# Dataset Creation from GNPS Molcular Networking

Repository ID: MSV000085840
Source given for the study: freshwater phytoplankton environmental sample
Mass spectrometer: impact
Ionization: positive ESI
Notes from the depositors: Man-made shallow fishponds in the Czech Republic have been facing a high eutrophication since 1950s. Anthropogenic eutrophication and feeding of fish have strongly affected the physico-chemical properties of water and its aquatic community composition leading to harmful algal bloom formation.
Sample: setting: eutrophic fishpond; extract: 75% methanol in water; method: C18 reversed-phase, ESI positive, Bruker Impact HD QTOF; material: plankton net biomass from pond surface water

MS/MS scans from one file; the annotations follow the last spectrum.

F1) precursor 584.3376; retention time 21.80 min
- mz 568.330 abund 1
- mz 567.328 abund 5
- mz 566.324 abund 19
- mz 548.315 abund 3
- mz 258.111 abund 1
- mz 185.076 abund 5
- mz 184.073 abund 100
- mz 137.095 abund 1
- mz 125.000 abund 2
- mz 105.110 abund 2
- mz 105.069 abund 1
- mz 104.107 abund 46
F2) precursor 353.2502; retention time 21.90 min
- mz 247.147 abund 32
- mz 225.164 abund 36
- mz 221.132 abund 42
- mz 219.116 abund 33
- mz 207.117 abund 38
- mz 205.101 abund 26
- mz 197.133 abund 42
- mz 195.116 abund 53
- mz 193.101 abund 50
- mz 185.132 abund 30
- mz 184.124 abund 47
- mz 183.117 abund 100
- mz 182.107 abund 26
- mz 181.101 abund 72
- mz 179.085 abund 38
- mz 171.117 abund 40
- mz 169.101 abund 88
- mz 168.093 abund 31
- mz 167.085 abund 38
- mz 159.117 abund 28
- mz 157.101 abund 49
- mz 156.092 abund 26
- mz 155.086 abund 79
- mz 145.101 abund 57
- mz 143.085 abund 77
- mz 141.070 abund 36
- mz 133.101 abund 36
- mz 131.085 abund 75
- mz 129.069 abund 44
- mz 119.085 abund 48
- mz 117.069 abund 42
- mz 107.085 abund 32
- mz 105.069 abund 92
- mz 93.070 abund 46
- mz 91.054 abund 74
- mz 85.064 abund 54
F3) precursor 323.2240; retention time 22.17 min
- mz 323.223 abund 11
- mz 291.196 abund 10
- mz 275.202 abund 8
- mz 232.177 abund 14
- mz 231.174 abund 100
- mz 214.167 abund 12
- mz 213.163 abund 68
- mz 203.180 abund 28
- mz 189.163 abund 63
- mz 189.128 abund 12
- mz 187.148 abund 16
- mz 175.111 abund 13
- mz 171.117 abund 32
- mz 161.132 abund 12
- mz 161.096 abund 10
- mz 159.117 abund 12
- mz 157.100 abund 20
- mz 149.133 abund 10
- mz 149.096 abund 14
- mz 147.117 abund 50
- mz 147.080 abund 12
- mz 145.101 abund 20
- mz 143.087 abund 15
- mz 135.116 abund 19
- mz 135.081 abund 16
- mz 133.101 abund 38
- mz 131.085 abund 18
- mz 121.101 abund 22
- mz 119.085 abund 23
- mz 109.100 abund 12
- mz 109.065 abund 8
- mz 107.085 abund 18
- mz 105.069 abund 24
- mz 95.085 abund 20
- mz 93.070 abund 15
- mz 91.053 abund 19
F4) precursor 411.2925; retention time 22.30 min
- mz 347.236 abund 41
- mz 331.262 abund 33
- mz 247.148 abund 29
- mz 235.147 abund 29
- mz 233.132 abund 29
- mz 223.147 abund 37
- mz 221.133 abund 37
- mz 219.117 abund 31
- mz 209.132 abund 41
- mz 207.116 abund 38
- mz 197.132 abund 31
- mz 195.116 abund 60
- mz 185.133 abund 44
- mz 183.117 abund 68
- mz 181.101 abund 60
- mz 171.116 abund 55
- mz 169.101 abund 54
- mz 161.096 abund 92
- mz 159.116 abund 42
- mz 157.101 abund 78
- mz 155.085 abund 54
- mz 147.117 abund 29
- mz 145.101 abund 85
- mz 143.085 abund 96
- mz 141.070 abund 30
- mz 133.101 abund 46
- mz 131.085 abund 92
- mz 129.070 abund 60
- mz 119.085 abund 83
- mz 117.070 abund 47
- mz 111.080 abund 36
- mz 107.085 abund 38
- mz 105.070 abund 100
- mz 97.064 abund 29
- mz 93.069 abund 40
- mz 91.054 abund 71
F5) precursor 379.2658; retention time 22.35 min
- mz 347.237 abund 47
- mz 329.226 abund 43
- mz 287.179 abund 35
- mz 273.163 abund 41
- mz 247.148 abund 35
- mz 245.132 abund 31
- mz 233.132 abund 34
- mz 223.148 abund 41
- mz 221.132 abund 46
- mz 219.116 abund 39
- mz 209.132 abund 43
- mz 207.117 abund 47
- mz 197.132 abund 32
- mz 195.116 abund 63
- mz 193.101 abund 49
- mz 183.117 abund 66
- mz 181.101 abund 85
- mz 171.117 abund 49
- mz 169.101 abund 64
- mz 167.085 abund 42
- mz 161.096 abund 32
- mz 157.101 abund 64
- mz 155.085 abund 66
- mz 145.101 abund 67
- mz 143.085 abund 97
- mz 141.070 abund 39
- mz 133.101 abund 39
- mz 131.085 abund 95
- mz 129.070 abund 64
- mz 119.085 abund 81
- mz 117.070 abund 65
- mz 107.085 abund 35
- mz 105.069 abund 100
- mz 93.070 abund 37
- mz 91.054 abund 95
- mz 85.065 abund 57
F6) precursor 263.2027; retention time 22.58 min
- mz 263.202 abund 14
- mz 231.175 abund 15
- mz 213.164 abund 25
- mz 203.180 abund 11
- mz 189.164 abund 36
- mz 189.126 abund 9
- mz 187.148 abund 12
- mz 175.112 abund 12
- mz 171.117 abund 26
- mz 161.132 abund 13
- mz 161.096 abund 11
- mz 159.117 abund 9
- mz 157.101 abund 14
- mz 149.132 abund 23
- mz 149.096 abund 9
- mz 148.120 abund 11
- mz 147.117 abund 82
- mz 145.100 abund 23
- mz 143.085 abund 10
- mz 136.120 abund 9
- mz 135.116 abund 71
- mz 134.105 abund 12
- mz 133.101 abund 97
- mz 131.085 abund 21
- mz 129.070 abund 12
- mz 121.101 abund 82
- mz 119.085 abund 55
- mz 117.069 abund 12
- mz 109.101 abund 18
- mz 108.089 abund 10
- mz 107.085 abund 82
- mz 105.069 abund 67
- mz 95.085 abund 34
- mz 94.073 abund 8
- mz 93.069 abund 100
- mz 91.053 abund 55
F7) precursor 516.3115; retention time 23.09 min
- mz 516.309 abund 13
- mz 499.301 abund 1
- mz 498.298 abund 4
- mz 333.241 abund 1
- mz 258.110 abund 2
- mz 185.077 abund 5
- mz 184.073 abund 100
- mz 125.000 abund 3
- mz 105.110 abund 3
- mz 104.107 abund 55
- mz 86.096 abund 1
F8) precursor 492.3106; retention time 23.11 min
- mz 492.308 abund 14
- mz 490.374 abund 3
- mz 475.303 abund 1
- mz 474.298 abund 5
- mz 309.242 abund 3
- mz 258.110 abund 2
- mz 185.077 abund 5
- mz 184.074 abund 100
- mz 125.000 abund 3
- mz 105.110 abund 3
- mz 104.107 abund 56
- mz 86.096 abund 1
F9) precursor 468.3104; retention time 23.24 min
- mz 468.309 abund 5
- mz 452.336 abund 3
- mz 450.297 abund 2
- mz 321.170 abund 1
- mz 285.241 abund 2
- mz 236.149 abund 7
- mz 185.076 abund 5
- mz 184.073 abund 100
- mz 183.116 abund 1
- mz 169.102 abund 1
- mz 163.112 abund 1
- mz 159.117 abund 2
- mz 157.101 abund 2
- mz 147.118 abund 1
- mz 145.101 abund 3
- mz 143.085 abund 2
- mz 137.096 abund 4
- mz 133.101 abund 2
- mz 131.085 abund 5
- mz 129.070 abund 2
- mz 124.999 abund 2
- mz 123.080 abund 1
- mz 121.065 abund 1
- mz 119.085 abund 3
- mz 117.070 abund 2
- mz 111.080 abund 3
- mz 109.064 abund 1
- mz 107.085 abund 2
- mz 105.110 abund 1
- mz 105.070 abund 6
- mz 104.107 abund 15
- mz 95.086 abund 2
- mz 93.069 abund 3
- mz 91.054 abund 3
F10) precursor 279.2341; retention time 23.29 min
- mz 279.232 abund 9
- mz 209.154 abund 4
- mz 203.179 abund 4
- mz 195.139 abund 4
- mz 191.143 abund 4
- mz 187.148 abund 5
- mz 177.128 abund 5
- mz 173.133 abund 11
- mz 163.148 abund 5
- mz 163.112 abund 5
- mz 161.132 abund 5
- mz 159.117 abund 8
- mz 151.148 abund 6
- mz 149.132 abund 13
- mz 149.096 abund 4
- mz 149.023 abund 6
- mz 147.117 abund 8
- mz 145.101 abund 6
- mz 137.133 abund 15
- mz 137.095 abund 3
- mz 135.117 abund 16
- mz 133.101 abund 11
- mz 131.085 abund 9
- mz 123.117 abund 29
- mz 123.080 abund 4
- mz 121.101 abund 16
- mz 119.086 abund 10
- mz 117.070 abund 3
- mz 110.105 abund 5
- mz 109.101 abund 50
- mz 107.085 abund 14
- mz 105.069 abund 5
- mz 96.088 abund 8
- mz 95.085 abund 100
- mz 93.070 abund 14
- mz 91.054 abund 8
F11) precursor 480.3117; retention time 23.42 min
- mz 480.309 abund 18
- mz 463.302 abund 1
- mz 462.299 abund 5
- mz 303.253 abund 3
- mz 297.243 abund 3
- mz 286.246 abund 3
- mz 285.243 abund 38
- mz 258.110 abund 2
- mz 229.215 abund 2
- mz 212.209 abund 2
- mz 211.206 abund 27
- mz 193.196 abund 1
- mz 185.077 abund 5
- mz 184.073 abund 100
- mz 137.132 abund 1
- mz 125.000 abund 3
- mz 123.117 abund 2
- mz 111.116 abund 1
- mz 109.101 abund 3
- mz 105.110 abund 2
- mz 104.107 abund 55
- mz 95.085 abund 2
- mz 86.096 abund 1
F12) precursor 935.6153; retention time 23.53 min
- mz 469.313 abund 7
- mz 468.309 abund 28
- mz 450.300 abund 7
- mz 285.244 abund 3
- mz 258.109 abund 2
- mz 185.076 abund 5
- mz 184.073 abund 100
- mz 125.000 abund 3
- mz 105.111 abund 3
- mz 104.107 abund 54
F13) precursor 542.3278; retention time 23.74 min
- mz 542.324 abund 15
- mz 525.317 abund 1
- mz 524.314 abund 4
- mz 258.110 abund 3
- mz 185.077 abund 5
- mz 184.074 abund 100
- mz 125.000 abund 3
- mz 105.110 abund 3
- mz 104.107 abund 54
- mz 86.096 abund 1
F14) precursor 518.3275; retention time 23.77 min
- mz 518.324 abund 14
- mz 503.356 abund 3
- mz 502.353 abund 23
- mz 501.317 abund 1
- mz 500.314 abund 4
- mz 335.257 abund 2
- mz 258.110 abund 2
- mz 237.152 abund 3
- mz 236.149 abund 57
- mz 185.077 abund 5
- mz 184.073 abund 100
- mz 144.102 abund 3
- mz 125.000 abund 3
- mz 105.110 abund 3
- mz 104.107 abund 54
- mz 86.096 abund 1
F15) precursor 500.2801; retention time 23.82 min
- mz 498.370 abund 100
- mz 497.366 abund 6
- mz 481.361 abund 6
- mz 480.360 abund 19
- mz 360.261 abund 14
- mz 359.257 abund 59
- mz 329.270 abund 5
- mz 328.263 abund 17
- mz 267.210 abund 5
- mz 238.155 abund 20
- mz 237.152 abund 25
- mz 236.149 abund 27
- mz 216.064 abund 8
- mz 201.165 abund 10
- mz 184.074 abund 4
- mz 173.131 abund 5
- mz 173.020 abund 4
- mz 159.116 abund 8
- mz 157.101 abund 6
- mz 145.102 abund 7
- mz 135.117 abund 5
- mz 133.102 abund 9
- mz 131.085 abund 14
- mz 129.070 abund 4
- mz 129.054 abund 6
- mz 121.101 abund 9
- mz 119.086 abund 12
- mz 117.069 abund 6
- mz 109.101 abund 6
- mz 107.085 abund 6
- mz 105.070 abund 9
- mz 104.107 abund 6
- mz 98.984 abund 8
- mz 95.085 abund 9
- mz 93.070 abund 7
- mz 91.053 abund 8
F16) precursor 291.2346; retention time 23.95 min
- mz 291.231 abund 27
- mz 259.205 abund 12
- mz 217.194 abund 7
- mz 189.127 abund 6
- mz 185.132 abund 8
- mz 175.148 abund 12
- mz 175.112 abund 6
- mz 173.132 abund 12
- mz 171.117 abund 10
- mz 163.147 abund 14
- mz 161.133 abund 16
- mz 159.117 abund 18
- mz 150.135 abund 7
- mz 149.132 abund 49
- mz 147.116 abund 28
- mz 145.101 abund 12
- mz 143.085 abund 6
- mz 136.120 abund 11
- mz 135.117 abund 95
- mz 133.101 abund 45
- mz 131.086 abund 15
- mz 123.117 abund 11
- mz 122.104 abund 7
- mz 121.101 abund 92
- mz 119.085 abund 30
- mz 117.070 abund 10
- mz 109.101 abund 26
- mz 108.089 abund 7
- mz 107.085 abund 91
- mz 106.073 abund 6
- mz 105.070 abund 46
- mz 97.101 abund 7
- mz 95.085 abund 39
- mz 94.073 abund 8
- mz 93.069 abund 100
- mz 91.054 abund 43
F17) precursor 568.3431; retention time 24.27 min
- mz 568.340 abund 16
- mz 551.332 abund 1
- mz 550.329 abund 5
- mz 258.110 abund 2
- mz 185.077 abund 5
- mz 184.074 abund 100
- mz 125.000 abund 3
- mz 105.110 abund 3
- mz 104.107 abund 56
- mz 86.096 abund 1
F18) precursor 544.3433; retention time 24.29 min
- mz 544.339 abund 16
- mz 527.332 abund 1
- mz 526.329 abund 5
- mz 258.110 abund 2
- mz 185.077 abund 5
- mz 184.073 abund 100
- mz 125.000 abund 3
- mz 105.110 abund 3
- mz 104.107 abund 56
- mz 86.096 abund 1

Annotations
F1 (584.3376): Ion C30H51NO8P+, likely [M+H]+ of C30H50NO8P; structure open. Class: Glycerophospholipids.
Peak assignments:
  566.324 C30H49NO7P+ (loss of H2O)
  184.073 C5H15NO4P+
  104.107 C5H14NO+
F2 (353.2502): Composition C24H33O2+; not identified further.
Peak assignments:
  225.164 C17H21+
  221.132 C17H17+
  207.117 C16H15+
  197.133 C15H17+
  195.116 C15H15+
  193.101 C15H13+
  185.132 C14H17+
  184.124 C14H16+•
  183.117 C14H15+
  181.101 C14H13+
  179.085 C14H11+
  171.117 C13H15+
  169.101 C13H13+
  168.093 C13H12+•
  167.085 C13H11+
  159.117 C12H15+
  157.101 C12H13+
  156.092 C12H12+•
  155.086 C12H11+
  145.101 C11H13+
  143.085 C11H11+
  141.070 C11H9+
  133.101 C10H13+
  131.085 C10H11+
  129.069 C10H9+
  119.085 C9H11+
  117.069 C9H9+
  107.085 C8H11+
  105.069 C8H9+
  93.070 C7H9+
  91.054 C7H7+
  85.064 C5H9O+
F3 (323.2240): Composition C19H31O4+; not identified further.
Peak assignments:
  323.223 C19H31O4+ (precursor)
  291.196 C18H27O3+ (loss of CH4O)
  275.202 C18H27O2+ (loss of CH4O2)
  231.174 C16H23O+ (loss of C3H8O3)
  213.163 C16H21+
  203.180 C15H23+
  189.163 C14H21+
  189.128 C13H17O+
  187.148 C14H19+
  175.111 C12H15O+
  171.117 C13H15+
  161.132 C12H17+
  161.096 C11H13O+
  159.117 C12H15+
  157.100 C12H13+
  149.133 C11H17+
  149.096 C10H13O+
  147.117 C11H15+
  147.080 C10H11O+
  145.101 C11H13+
  135.116 C10H15+
  135.081 C9H11O+
  133.101 C10H13+
  131.085 C10H11+
  121.101 C9H13+
  119.085 C9H11+
  109.100 C8H13+
  109.065 C7H9O+
  107.085 C8H11+
  105.069 C8H9+
  95.085 C7H11+
  93.070 C7H9+
  91.053 C7H7+
F4 (411.2925): Composition C27H39O3+; not identified further.
Candidates, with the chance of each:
  9% C=C1C(=CC=C2CCCC3(C)C(C(C)CC#CC(C)(C)O)=CCC23)CC(O)CC1O as [M+H]+
  5% COC(OC)C(C)=CC=CC=C(C)C=CC=C(C)C=C=C1C(C)(C)CC(O)CC1(C)O as [M+H-H2O]+
  86% not listed
Peak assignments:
  347.236 C25H31O+ (loss of C2H8O2)
  331.262 C22H35O2+ (loss of C5H4O)
  235.147 C18H19+
  223.147 C17H19+
  221.133 C17H17+
  219.117 C17H15+
  209.132 C16H17+
  207.116 C16H15+
  197.132 C15H17+
  195.116 C15H15+
  185.133 C14H17+
  183.117 C14H15+
  181.101 C14H13+
  171.116 C13H15+
  169.101 C13H13+
  161.096 C11H13O+
  159.116 C12H15+
  157.101 C12H13+
  155.085 C12H11+
  147.117 C11H15+
  145.101 C11H13+
  143.085 C11H11+
  141.070 C11H9+
  133.101 C10H13+
  131.085 C10H11+
  129.070 C10H9+
  119.085 C9H11+
  117.070 C9H9+
  111.080 C7H11O+
  107.085 C8H11+
  105.070 C8H9+
  97.064 C6H9O+
  93.069 C7H9+
  91.054 C7H7+
F5 (379.2658): Formula only (level 4): ion C26H35O2+; adduct uncertain.
Peak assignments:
  347.237 C25H31O+ (loss of CH4O)
  329.226 C25H29+ (loss of CH6O2)
  247.148 C19H19+
  233.132 C18H17+
  223.148 C17H19+
  221.132 C17H17+
  219.116 C17H15+
  209.132 C16H17+
  207.117 C16H15+
  197.132 C15H17+
  195.116 C15H15+
  193.101 C15H13+
  183.117 C14H15+
  181.101 C14H13+
  171.117 C13H15+
  169.101 C13H13+
  167.085 C13H11+
  161.096 C11H13O+
  157.101 C12H13+
  155.085 C12H11+
  145.101 C11H13+
  143.085 C11H11+
  141.070 C11H9+
  133.101 C10H13+
  131.085 C10H11+
  129.070 C10H9+
  119.085 C9H11+
  117.070 C9H9+
  107.085 C8H11+
  105.069 C8H9+
  93.070 C7H9+
  91.054 C7H7+
  85.065 C5H9O+
F6 (263.2027): Composition C17H27O2+; not identified further.
Peak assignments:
  263.202 C17H27O2+ (precursor)
  231.175 C16H23O+ (loss of CH4O)
  213.164 C16H21+ (loss of CH6O2)
  203.180 C15H23+ (loss of C2H4O2)
  189.164 C14H21+ (loss of C3H6O2)
  189.126 C13H17O+ (loss of C4H10O)
  187.148 C14H19+ (loss of C3H8O2)
  175.112 C12H15O+ (loss of C5H12O)
  161.132 C12H17+
  161.096 C11H13O+
  159.117 C12H15+
  149.132 C11H17+
  149.096 C10H13O+
  147.117 C11H15+
  145.100 C11H13+
  143.085 C11H11+
  135.116 C10H15+
  133.101 C10H13+
  131.085 C10H11+
  129.070 C10H9+
  121.101 C9H13+
  119.085 C9H11+
  117.069 C9H9+
  109.101 C8H13+
  107.085 C8H11+
  105.069 C8H9+
  95.085 C7H11+
  93.069 C7H9+
  91.053 C7H7+
F7 (516.3115): Fragments are those of a lysophosphatidylcholine. Mass fits LPC 18:4, C26H46NO7P, as [M+H]+.
Peak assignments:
  516.309 C26H47NO7P+ (precursor)
  498.298 C26H45NO6P+ (loss of H2O)
  184.073 C5H15NO4P+
  104.107 C5H14NO+
F8 (492.3106): Fragments are those of a lysophosphatidylcholine. Mass fits LPC 16:2, C24H46NO7P, as [M+H]+. The chain is known only by its carbons and double bonds.
Peak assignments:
  492.308 C24H47NO7P+ (precursor)
  474.298 C24H45NO6P+ (loss of H2O)
  184.074 C5H15NO4P+
  104.107 C5H14NO+
F9 (468.3104): lysophosphatidylcholine; LPC 14:0; C22H46NO7P; [M+H]+. Branching and the place of the chain on the backbone are not determined.
Peak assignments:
  468.309 C22H47NO7P+ (precursor)
  184.073 C5H15NO4P+
  131.085 C10H11+
  105.070 C8H9+
  104.107 C5H14NO+
F10 (279.2341): [M+H]+ of C18H30O2. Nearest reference: FA 18:3; the fit is partial. Compound class: fatty acid.
Peak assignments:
  279.232 C18H31O2+ (precursor)
  209.154 C13H21O2+ (loss of C5H10)
  195.139 C12H19O2+ (loss of C6H12)
  191.143 C13H19O+ (loss of C5H12O)
  177.128 C12H17O+
  163.148 C12H19+
  163.112 C11H15O+
  161.132 C12H17+
  151.148 C11H19+
  149.132 C11H17+
  149.096 C10H13O+
  147.117 C11H15+
  145.101 C11H13+
  137.133 C10H17+
  137.095 C9H13O+
  135.117 C10H15+
  133.101 C10H13+
  131.085 C10H11+
  123.117 C9H15+
  123.080 C8H11O+
  121.101 C9H13+
  119.086 C9H11+
  117.070 C9H9+
  109.101 C8H13+
  107.085 C8H11+
  105.069 C8H9+
  95.085 C7H11+
  93.070 C7H9+
  91.054 C7H7+
F11 (480.3117): [M+H]+ of LPC 15:1, C23H46NO7P (rule-based lipid annotation). Double-bond position and branching are not determined.
Peak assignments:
  480.309 C23H47NO7P+ (precursor)
  462.299 C23H45NO6P+ (loss of H2O)
  285.243 C17H33O3+
  211.206 C14H27O+
  184.073 C5H15NO4P+
  104.107 C5H14NO+
F12 (935.6153): Composition C44H93N2O14P2+; not identified further. Class: Glycerophospholipids.
Peak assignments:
  184.073 C5H15NO4P+
  104.107 C5H14NO+
F13 (542.3278): Fragments are those of a lysophosphatidylcholine. Mass fits LPC 20:5, C28H48NO7P, as [M+H]+.
Peak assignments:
  542.324 C28H49NO7P+ (precursor)
  524.314 C28H47NO6P+ (loss of H2O)
  184.074 C5H15NO4P+
  104.107 C5H14NO+
F14 (518.3275): [M+H]+ of LPC 18:3, C26H48NO7P (rule-based lipid annotation).
Peak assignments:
  518.324 C26H49NO7P+ (precursor)
  500.314 C26H47NO6P+ (loss of H2O)
  184.073 C5H15NO4P+
  104.107 C5H14NO+
F15 (500.2801): Fragments are those of a lysophosphatidylethanolamine. Mass fits LPE 20:5, C25H42NO7P, as [M+H]+. The chain is known only by its carbons and double bonds.
Peak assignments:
  359.257 C23H35O3+
  329.270 C19H37O4+
  328.263 C22H34NO+
  238.155 C14H22O3+•
  237.152 C17H19N+•
  216.064 C5H15NO6P+
  201.165 C15H21+
  173.131 C13H17+
  173.020 C3H10O6P+
  159.116 C12H15+
  157.101 C12H13+
  145.102 C11H13+
  135.117 C10H15+
  131.085 C10H11+
  129.070 C10H9+
  129.054 C6H9O3+
  121.101 C9H13+
  119.086 C9H11+
  117.069 C9H9+
  109.101 C8H13+
  107.085 C8H11+
  105.070 C8H9+
  98.984 H4O4P+
  95.085 C7H11+
  93.070 C7H9+
  91.053 C7H7+
F16 (291.2346): Composition C19H31O2+; not identified further. Class: Fatty Acyls.
Peak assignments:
  291.231 C19H31O2+ (precursor)
  259.205 C18H27O+ (loss of CH4O)
  217.194 C16H25+ (loss of C3H6O2)
  189.127 C13H17O+
  175.148 C13H19+
  175.112 C12H15O+
  173.132 C13H17+
  163.147 C12H19+
  161.133 C12H17+
  159.117 C12H15+
  149.132 C11H17+
  147.116 C11H15+
  145.101 C11H13+
  143.085 C11H11+
  135.117 C10H15+
  133.101 C10H13+
  131.086 C10H11+
  123.117 C9H15+
  121.101 C9H13+
  119.085 C9H11+
  117.070 C9H9+
  109.101 C8H13+
  107.085 C8H11+
  105.070 C8H9+
  97.101 C7H13+
  95.085 C7H11+
  93.069 C7H9+
  91.054 C7H7+
F17 (568.3431): lysophosphatidylcholine; LPC 22:6; C30H50NO7P; [M+H]+.
Peak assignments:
  568.340 C30H51NO7P+ (precursor)
  550.329 C30H49NO6P+ (loss of H2O)
  184.074 C5H15NO4P+
  104.107 C5H14NO+
F18 (544.3433): Fragments are those of a lysophosphatidylcholine. Mass fits LPC 20:4, C28H50NO7P, as [M+H]+. The chain is known only by its carbons and double bonds.
Peak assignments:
  544.339 C28H51NO7P+ (precursor)
  526.329 C28H49NO6P+ (loss of H2O)
  184.073 C5H15NO4P+
  104.107 C5H14NO+
